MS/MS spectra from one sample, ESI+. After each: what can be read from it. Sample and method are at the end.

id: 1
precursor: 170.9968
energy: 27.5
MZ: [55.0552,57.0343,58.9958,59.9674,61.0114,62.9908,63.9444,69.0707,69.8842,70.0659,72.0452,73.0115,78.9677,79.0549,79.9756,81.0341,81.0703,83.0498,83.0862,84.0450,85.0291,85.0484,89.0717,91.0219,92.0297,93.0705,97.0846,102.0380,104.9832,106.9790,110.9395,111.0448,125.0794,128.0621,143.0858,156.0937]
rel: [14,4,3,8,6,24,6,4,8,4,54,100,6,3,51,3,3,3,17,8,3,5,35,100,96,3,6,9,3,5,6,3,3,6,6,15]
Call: No annotation.

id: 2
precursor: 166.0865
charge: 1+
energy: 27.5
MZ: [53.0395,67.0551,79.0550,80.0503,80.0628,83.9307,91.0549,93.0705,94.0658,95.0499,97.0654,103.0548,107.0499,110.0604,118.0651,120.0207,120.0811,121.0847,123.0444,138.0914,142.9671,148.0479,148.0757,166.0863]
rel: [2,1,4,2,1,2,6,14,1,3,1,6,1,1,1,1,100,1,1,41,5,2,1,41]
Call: Phenylalanine, NC(Cc1ccccc1)C(=O)O; C9H11NO2, [M+H]+. No standard was run. Likely class: Carboxylic acids and derivatives. (p = 0.91).
Ranked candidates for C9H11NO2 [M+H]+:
- Phenylalanine, NC(Cc1ccccc1)C(=O)O: 0.91
- not listed: 0.09
Fragment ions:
- 166.0863 C9H12NO2+ precursor
- 138.0914 C8H12NO+ (loss of CO)
- 120.0811 C8H10N+ phenylalanine immonium
- 103.0548 C8H7+ (loss of CH5NO2)
- 93.0705 C7H9+ (piece *Cc1ccccc1)
- 91.0549 C7H7+ benzyl/tropylium
- 79.0550 C6H7+ (piece *c1ccccc1)

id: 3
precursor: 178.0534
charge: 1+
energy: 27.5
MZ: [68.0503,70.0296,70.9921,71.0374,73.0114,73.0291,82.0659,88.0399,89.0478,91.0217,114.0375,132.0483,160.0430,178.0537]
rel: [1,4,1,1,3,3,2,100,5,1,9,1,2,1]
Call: Likely formula C6H11NO3S ([M+H]+, ion C6H12NO3S+). Likely class: Carboxylic acids and derivatives. (p = 0.94).
Ranked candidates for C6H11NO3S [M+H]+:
- S-(1-Propenyl)-cysteine sulfoxide, CC=C[S+]([O-])CC(N)C(=O)O: 0.47
- 5-methyl-1-oxo-1,4-thiazinane-2-carboxylic acid, CC1C[S+]([O-])C(C(=O)O)CN1: 0.11
- 5-methyl-1-oxido-1,4-thiazinan-1-ium-3-carboxylic acid, CC1C[S+]([O-])CC(C(=O)O)N1: 0.06
- not listed: 0.36
Fragment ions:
- 178.0537 C6H12NO3S+ precursor
- 114.0375 C5H8NS+ (loss of CH2O2 + H2O)
- 88.0399 C3H6NO2+ (loss of C3H6OS)
- 70.0296 C3H4NO+

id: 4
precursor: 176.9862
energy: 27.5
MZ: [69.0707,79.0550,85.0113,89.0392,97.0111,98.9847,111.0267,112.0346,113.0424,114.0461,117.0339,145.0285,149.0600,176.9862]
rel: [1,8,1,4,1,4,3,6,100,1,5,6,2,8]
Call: No confident match or formula.

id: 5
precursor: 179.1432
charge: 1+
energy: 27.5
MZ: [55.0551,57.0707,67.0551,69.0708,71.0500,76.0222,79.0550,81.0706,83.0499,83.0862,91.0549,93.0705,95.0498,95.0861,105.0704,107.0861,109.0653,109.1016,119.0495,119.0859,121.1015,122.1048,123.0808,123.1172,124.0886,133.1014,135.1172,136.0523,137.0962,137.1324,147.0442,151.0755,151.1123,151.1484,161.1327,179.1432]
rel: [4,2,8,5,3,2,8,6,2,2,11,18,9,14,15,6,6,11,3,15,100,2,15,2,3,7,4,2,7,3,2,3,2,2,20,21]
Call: Composition C12H19O+; not identified further. (p = 1.00).
Fragment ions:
- 179.1432 C12H19O+ precursor
- 161.1327 C12H17+ (loss of H2O)
- 137.0962 C9H13O+ (loss of C3H6)
- 135.1172 C10H15+ (loss of C2H4O)
- 133.1014 C10H13+ (loss of C2H6O)
- 123.0808 C8H11O+ (loss of C4H8)
- 121.1015 C9H13+ (loss of C3H6O)
- 119.0859 C9H11+ (loss of C3H8O)
- 109.1016 C8H13+ (loss of C4H6O)
- 109.0653 C7H9O+ (loss of C5H10)
- 107.0861 C8H11+ (loss of C4H8O)
- 105.0704 C8H9+ (loss of C4H10O)
- 95.0861 C7H11+ (loss of C5H8O)
- 95.0498 C6H7O+ (loss of C6H12)
- 93.0705 C7H9+ (loss of C5H10O)
- 91.0549 C7H7+ (loss of C5H12O)
- 81.0706 C6H9+ (loss of C6H10O)
- 79.0550 C6H7+
- 69.0708 C5H9+
- 67.0551 C5H7+

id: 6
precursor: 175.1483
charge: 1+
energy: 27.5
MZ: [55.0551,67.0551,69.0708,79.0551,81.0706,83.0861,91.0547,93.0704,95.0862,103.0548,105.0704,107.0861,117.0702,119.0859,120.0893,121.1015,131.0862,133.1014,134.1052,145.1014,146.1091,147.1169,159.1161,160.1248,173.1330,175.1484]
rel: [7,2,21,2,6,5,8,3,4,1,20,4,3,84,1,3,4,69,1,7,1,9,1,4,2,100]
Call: Composition C13H19+; not identified further. (p = 1.00).
Ranked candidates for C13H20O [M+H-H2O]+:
- 2,5,5-trimethyl-1,3,6,7-tetrahydronaphthalen-2-ol, CC1(O)CC=C2C(=CCCC2(C)C)C1: 0.12
- CC1=CC2=CC(O)CC(C)(C)C2CC1 (in silico): 0.03
- not listed: 0.85
Fragment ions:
- 175.1484 C13H19+ precursor
- 147.1169 C11H15+ (loss of C2H4)
- 145.1014 C11H13+ (loss of C2H6)
- 133.1014 C10H13+ (loss of C3H6)
- 131.0862 C10H11+ (loss of C3H8)
- 121.1015 C9H13+ (loss of C4H6)
- 119.0859 C9H11+ (loss of C4H8)
- 107.0861 C8H11+ (loss of C5H8)
- 105.0704 C8H9+ (loss of C5H10)
- 95.0862 C7H11+ (loss of C6H8)
- 91.0547 C7H7+ (loss of C6H12)
- 83.0861 C6H11+ (loss of C7H8)
- 81.0706 C6H9+ (loss of C7H10)
- 69.0708 C5H9+
- 55.0551 C4H7+

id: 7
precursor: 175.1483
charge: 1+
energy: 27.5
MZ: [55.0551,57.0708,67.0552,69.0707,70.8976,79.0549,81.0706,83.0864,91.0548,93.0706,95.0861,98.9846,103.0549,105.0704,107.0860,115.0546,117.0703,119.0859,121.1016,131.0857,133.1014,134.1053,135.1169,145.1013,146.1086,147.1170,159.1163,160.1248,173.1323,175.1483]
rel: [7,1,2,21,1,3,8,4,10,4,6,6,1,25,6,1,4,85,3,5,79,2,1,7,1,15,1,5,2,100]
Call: Composition C13H19+; not identified further. (p = 1.00).
Ranked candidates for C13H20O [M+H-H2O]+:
- 2,5,5-trimethyl-1,3,6,7-tetrahydronaphthalen-2-ol, CC1(O)CC=C2C(=CCCC2(C)C)C1: 0.12
- CC1=CC2=CC(O)CC(C)(C)C2CC1 (in silico): 0.03
- not listed: 0.85
Fragment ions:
- 175.1483 C13H19+ precursor
- 147.1170 C11H15+ (loss of C2H4)
- 145.1013 C11H13+ (loss of C2H6)
- 133.1014 C10H13+ (loss of C3H6)
- 131.0857 C10H11+ (loss of C3H8)
- 119.0859 C9H11+ (loss of C4H8)
- 117.0703 C9H9+ (loss of C4H10)
- 107.0860 C8H11+ (loss of C5H8)
- 105.0704 C8H9+ (loss of C5H10)
- 95.0861 C7H11+ (loss of C6H8)
- 93.0706 C7H9+ (loss of C6H10)
- 91.0548 C7H7+ (loss of C6H12)
- 83.0864 C6H11+ (loss of C7H8)
- 81.0706 C6H9+ (loss of C7H10)
- 69.0707 C5H9+
- 55.0551 C4H7+

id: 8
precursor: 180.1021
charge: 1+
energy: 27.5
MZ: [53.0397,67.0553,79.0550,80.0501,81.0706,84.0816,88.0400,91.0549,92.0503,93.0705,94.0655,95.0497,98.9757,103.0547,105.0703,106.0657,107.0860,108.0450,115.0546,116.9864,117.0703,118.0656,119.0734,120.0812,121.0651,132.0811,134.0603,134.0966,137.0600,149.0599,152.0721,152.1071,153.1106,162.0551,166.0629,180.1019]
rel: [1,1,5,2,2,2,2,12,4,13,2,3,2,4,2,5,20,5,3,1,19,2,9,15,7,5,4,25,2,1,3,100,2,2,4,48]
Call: Level 3: C10H13NO2 | [M+H]+ | fusaric acid or isomer | CCCCc1ccc(C(=O)O)nc1. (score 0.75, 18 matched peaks).
Fragment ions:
- 180.1019 C10H14NO2+ precursor
- 152.1071 C9H14NO+ (loss of CO)
- 134.0966 C9H12N+ (loss of CH2O2)
- 132.0811 C9H10N+ (loss of CH4O2)
- 118.0656 C8H8N+ (loss of C2H6O2)
- 117.0703 C9H9+ (loss of CH5NO2)
- 115.0546 C9H7+ (loss of CH7NO2)
- 107.0860 C8H11+ (loss of C2H3NO2)
- 106.0657 C7H8N+ (loss of C3H6O2)
- 105.0703 C8H9+ (loss of C2H5NO2)
- 95.0497 C6H7O+ (loss of C4H7NO)
- 94.0655 C6H8N+ (loss of C4H6O2)
- 93.0705 C7H9+ (loss of C3H5NO2)
- 92.0503 C6H6N+ (loss of C4H8O2)
- 91.0549 C7H7+ (loss of C3H7NO2)
- 80.0501 C5H6N+
- 79.0550 C6H7+

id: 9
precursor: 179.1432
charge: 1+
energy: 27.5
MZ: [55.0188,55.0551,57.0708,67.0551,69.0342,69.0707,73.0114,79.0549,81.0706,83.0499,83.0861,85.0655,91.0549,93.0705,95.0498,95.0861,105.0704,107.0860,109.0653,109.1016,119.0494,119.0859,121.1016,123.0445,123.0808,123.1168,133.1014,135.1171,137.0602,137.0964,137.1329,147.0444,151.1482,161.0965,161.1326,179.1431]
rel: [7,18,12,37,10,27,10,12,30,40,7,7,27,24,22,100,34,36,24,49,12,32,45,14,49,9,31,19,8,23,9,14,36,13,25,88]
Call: Composition C12H19O+; not identified further. (p = 1.00).
Fragment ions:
- 179.1431 C12H19O+ precursor
- 161.1326 C12H17+ (loss of H2O)
- 151.1482 C11H19+ (loss of CO)
- 137.1329 C10H17+ (loss of C2H2O)
- 137.0964 C9H13O+ (loss of C3H6)
- 135.1171 C10H15+ (loss of C2H4O)
- 133.1014 C10H13+ (loss of C2H6O)
- 123.1168 C9H15+ (loss of C3H4O)
- 123.0808 C8H11O+ (loss of C4H8)
- 121.1016 C9H13+ (loss of C3H6O)
- 119.0859 C9H11+ (loss of C3H8O)
- 109.1016 C8H13+ (loss of C4H6O)
- 109.0653 C7H9O+ (loss of C5H10)
- 107.0860 C8H11+ (loss of C4H8O)
- 105.0704 C8H9+ (loss of C4H10O)
- 95.0861 C7H11+ (loss of C5H8O)
- 95.0498 C6H7O+ (loss of C6H12)
- 93.0705 C7H9+ (loss of C5H10O)
- 91.0549 C7H7+ (loss of C5H12O)
- 85.0655 C5H9O+ (loss of C7H10)
- 83.0861 C6H11+ (loss of C6H8O)
- 83.0499 C5H7O+ (loss of C7H12)
- 81.0706 C6H9+ (loss of C6H10O)
- 79.0549 C6H7+
- 69.0707 C5H9+
- 69.0342 C4H5O+
- 67.0551 C5H7+
- 57.0708 C4H9+
- 55.0551 C4H7+
- 55.0188 C3H3O+

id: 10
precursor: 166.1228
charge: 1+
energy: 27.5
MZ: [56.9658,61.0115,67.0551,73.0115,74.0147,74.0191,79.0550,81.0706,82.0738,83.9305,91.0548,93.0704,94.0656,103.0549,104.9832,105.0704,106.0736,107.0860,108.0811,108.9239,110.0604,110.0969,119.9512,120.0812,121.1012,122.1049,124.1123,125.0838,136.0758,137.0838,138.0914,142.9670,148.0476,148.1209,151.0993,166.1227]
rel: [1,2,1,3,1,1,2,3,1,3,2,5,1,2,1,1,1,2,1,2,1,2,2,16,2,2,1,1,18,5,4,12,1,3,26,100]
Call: Composition C10H16NO+; not identified further. (p = 1.00).
Fragment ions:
- 166.1227 C10H16NO+ precursor
- 151.0993 C9H13NO+•
- 138.0914 C8H12NO+ (loss of C2H4)
- 137.0838 C8H11NO+•
- 136.0758 C8H10NO+ (loss of C2H6)
- 124.1123 C8H14N+ (loss of C2H2O)
- 121.1012 C9H13+ (loss of CH3NO)
- 120.0812 C8H10N+ (loss of C2H6O)
- 110.0969 C7H12N+ (loss of C3H4O)
- 110.0604 C6H8NO+ (loss of C4H8)
- 108.0811 C7H10N+ (loss of C3H6O)
- 107.0860 C8H11+ (loss of C2H5NO)
- 105.0704 C8H9+ (loss of C2H7NO)
- 103.0549 C8H7+ (loss of C2H9NO)
- 94.0656 C6H8N+ (loss of C4H8O)
- 93.0704 C7H9+ (loss of C3H7NO)
- 91.0548 C7H7+ (loss of C3H9NO)
- 81.0706 C6H9+ (loss of C4H7NO)
- 79.0550 C6H7+ (loss of C4H9NO)
- 67.0551 C5H7+ (loss of C5H9NO)

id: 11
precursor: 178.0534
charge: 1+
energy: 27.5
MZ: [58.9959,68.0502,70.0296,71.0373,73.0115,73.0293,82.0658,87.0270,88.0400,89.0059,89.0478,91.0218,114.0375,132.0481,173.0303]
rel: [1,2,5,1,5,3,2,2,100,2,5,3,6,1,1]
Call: Likely formula C6H11NO3S ([M+H]+, ion C6H12NO3S+). Likely class: Carboxylic acids and derivatives. (p = 0.94).
Ranked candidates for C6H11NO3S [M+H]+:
- S-(1-Propenyl)-cysteine sulfoxide, CC=C[S+]([O-])CC(N)C(=O)O: 0.47
- 5-methyl-1-oxo-1,4-thiazinane-2-carboxylic acid, CC1C[S+]([O-])C(C(=O)O)CN1: 0.11
- 5-methyl-1-oxido-1,4-thiazinan-1-ium-3-carboxylic acid, CC1C[S+]([O-])CC(C(=O)O)N1: 0.06
- not listed: 0.36
Fragment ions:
- 114.0375 C5H8NS+ (loss of CH2O2 + H2O)
- 88.0400 C3H6NO2+ (loss of C3H6OS)
- 73.0115 C3H5S+
- 70.0296 C3H4NO+

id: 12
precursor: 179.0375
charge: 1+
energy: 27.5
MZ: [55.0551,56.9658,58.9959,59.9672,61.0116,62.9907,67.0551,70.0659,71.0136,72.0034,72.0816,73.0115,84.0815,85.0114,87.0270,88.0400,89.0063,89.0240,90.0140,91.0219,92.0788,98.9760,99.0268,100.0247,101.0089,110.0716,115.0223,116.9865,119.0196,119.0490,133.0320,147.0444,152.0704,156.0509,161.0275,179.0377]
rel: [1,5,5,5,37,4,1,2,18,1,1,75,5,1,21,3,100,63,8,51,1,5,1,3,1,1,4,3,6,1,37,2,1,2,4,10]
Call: Likely formula C6H10O4S ([M+H]+, ion C6H11O4S+). (p = 0.92).
Ranked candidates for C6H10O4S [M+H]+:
- CC=C[S+]([O-])CC(O)C(=O)O (in silico): 0.17
- not listed: 0.83
Fragment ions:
- 179.0377 C6H11O4S+ precursor
- 133.0320 C5H9O2S+ (loss of CH2O2)
- 91.0219 C3H7OS+ (loss of C3H4O3)
- 89.0240 C3H5O3+ (loss of C3H6OS)
- 89.0063 C3H5OS+ (loss of C3H6O3)
- 87.0270 C4H7S+ (loss of C2H4O4)
- 73.0115 C3H5S+
- 71.0136 C3H3O2+
- 62.9907 CH3OS+
- 61.0116 C2H5S+
- 58.9959 C2H3S+

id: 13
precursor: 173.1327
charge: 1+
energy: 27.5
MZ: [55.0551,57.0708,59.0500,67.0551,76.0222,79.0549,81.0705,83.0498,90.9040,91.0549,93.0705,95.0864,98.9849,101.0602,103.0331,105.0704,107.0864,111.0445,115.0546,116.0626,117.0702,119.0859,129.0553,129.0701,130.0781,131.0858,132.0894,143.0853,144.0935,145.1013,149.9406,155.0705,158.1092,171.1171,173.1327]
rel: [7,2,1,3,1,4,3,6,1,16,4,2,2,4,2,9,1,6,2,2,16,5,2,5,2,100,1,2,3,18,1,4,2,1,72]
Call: Composition C13H17+; not identified further. (p = 1.00).
Fragment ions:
- 173.1327 C13H17+ precursor
- 145.1013 C11H13+ (loss of C2H4)
- 131.0858 C10H11+ (loss of C3H6)
- 129.0701 C10H9+ (loss of C3H8)
- 119.0859 C9H11+ (loss of C4H6)
- 117.0702 C9H9+ (loss of C4H8)
- 105.0704 C8H9+ (loss of C5H8)
- 91.0549 C7H7+ (loss of C6H10)
- 55.0551 C4H7+

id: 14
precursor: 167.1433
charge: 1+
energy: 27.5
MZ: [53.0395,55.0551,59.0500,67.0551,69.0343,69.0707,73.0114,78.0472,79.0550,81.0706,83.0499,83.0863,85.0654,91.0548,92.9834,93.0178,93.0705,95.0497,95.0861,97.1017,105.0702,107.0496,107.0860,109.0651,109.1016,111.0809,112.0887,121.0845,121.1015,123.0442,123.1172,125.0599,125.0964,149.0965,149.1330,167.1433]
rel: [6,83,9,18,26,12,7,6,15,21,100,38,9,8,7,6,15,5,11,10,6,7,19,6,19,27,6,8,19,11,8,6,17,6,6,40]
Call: Likely formula C11H18O ([M+H]+, ion C11H19O+). (p = 0.98).
Fragment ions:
- 167.1433 C11H19O+ precursor
- 149.1330 C11H17+ (loss of H2O)
- 125.0964 C8H13O+ (loss of C3H6)
- 123.1172 C9H15+ (loss of C2H4O)
- 121.1015 C9H13+ (loss of C2H6O)
- 111.0809 C7H11O+ (loss of C4H8)
- 109.1016 C8H13+ (loss of C3H6O)
- 109.0651 C7H9O+ (loss of C4H10)
- 107.0860 C8H11+ (loss of C3H8O)
- 105.0702 C8H9+ (loss of C3H10O)
- 97.1017 C7H13+ (loss of C4H6O)
- 95.0861 C7H11+ (loss of C4H8O)
- 95.0497 C6H7O+ (loss of C5H12)
- 93.0705 C7H9+ (loss of C4H10O)
- 91.0548 C7H7+ (loss of C4H12O)
- 85.0654 C5H9O+ (loss of C6H10)
- 83.0863 C6H11+ (loss of C5H8O)
- 83.0499 C5H7O+ (loss of C6H12)
- 81.0706 C6H9+ (loss of C5H10O)
- 79.0550 C6H7+ (loss of C5H12O)
- 69.0707 C5H9+ (loss of C6H10O)
- 69.0343 C4H5O+ (loss of C7H14)
- 67.0551 C5H7+
- 59.0500 C3H7O+
- 55.0551 C4H7+
- 53.0395 C4H5+

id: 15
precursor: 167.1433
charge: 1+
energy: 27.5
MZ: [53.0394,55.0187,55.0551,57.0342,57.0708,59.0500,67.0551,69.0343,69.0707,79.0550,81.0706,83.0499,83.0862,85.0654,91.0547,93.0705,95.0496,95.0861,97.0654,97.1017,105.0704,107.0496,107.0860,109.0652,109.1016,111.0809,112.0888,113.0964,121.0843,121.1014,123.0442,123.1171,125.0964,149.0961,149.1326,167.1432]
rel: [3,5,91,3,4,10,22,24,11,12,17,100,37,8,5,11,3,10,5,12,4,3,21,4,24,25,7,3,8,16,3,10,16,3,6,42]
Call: Likely formula C11H18O ([M+H]+, ion C11H19O+). (p = 0.98).
Fragment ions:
- 167.1432 C11H19O+ precursor
- 149.1326 C11H17+ (loss of H2O)
- 125.0964 C8H13O+ (loss of C3H6)
- 123.1171 C9H15+ (loss of C2H4O)
- 121.1014 C9H13+ (loss of C2H6O)
- 111.0809 C7H11O+ (loss of C4H8)
- 109.1016 C8H13+ (loss of C3H6O)
- 109.0652 C7H9O+ (loss of C4H10)
- 107.0860 C8H11+ (loss of C3H8O)
- 105.0704 C8H9+ (loss of C3H10O)
- 97.1017 C7H13+ (loss of C4H6O)
- 97.0654 C6H9O+ (loss of C5H10)
- 95.0861 C7H11+ (loss of C4H8O)
- 93.0705 C7H9+ (loss of C4H10O)
- 91.0547 C7H7+ (loss of C4H12O)
- 85.0654 C5H9O+ (loss of C6H10)
- 83.0862 C6H11+ (loss of C5H8O)
- 83.0499 C5H7O+ (loss of C6H12)
- 81.0706 C6H9+ (loss of C5H10O)
- 79.0550 C6H7+ (loss of C5H12O)
- 69.0707 C5H9+ (loss of C6H10O)
- 69.0343 C4H5O+ (loss of C7H14)
- 67.0551 C5H7+
- 59.0500 C3H7O+
- 55.0551 C4H7+
- 55.0187 C3H3O+

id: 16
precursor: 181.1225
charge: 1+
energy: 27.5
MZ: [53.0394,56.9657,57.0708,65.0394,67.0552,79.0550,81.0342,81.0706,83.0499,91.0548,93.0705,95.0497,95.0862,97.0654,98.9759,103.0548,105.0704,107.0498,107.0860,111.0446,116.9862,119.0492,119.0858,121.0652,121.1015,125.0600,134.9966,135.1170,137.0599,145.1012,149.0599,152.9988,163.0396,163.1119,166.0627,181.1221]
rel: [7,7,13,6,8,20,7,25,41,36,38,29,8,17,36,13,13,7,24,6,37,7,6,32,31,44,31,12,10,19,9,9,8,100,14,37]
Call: Likely formula C11H16O2 ([M+H]+, ion C11H17O2+). (p = 0.93).
Fragment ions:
- 181.1221 C11H17O2+ precursor
- 163.1119 C11H15O+ (loss of H2O)
- 145.1012 C11H13+ (loss of 2 H2O)
- 137.0599 C8H9O2+ (loss of C3H8)
- 135.1170 C10H15+ (loss of CH2O2)
- 125.0600 C7H9O2+ (loss of C4H8)
- 121.1015 C9H13+ (loss of C2H4O2)
- 121.0652 C8H9O+ (loss of C3H8O)
- 119.0858 C9H11+ (loss of C2H6O2)
- 119.0492 C8H7O+ (loss of C3H10O)
- 111.0446 C6H7O2+ (loss of C5H10)
- 107.0860 C8H11+ (loss of C3H6O2)
- 107.0498 C7H7O+ (loss of C4H10O)
- 105.0704 C8H9+ (loss of C3H8O2)
- 103.0548 C8H7+ (loss of C3H10O2)
- 97.0654 C6H9O+ (loss of C5H8O)
- 95.0862 C7H11+ (loss of C4H6O2)
- 95.0497 C6H7O+ (loss of C5H10O)
- 93.0705 C7H9+ (loss of C4H8O2)
- 91.0548 C7H7+ (loss of C4H10O2)
- 83.0499 C5H7O+ (loss of C6H10O)
- 81.0706 C6H9+
- 81.0342 C5H5O+
- 79.0550 C6H7+
- 67.0552 C5H7+
- 65.0394 C5H5+
- 57.0708 C4H9+
- 53.0394 C4H5+

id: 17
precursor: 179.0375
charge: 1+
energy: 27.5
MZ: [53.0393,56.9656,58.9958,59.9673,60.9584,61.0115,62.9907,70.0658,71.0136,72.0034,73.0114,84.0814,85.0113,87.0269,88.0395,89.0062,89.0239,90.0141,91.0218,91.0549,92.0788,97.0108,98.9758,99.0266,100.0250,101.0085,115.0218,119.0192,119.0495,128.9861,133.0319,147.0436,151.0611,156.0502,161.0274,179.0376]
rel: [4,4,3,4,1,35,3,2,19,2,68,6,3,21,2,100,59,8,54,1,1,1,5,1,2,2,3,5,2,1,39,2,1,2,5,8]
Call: Likely formula C6H10O4S ([M+H]+, ion C6H11O4S+). (p = 0.92).
Ranked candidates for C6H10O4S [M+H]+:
- CC=C[S+]([O-])CC(O)C(=O)O (in silico): 0.17
- not listed: 0.83
Fragment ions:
- 179.0376 C6H11O4S+ precursor
- 161.0274 C6H9O3S+ (loss of H2O)
- 133.0319 C5H9O2S+ (loss of CH2O2)
- 91.0218 C3H7OS+ (loss of C3H4O3)
- 89.0239 C3H5O3+ (loss of C3H6OS)
- 89.0062 C3H5OS+ (loss of C3H6O3)
- 87.0269 C4H7S+ (loss of C2H4O4)
- 73.0114 C3H5S+
- 71.0136 C3H3O2+
- 61.0115 C2H5S+

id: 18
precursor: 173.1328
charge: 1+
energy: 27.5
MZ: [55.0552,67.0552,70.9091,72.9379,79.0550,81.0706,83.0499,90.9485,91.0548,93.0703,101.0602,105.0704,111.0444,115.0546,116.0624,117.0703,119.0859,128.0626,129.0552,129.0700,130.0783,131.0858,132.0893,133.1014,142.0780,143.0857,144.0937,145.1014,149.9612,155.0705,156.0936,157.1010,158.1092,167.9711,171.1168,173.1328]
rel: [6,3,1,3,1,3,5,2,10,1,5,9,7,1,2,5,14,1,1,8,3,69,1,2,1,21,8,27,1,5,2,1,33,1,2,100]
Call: Composition C13H17+; not identified further. (p = 1.00).
Fragment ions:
- 173.1328 C13H17+ precursor
- 158.1092 C12H14+•
- 145.1014 C11H13+ (loss of C2H4)
- 144.0937 C11H12+•
- 143.0857 C11H11+ (loss of C2H6)
- 131.0858 C10H11+ (loss of C3H6)
- 129.0700 C10H9+ (loss of C3H8)
- 119.0859 C9H11+ (loss of C4H6)
- 117.0703 C9H9+ (loss of C4H8)
- 105.0704 C8H9+ (loss of C5H8)
- 91.0548 C7H7+ (loss of C6H10)
- 81.0706 C6H9+ (loss of C7H8)
- 55.0552 C4H7+

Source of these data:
Study organism: Allium macrostemon
Mass spectrometer: Q Exactive
Title: Reference metabolome of Allium macrostemon, several tissues, redundant spectra removed
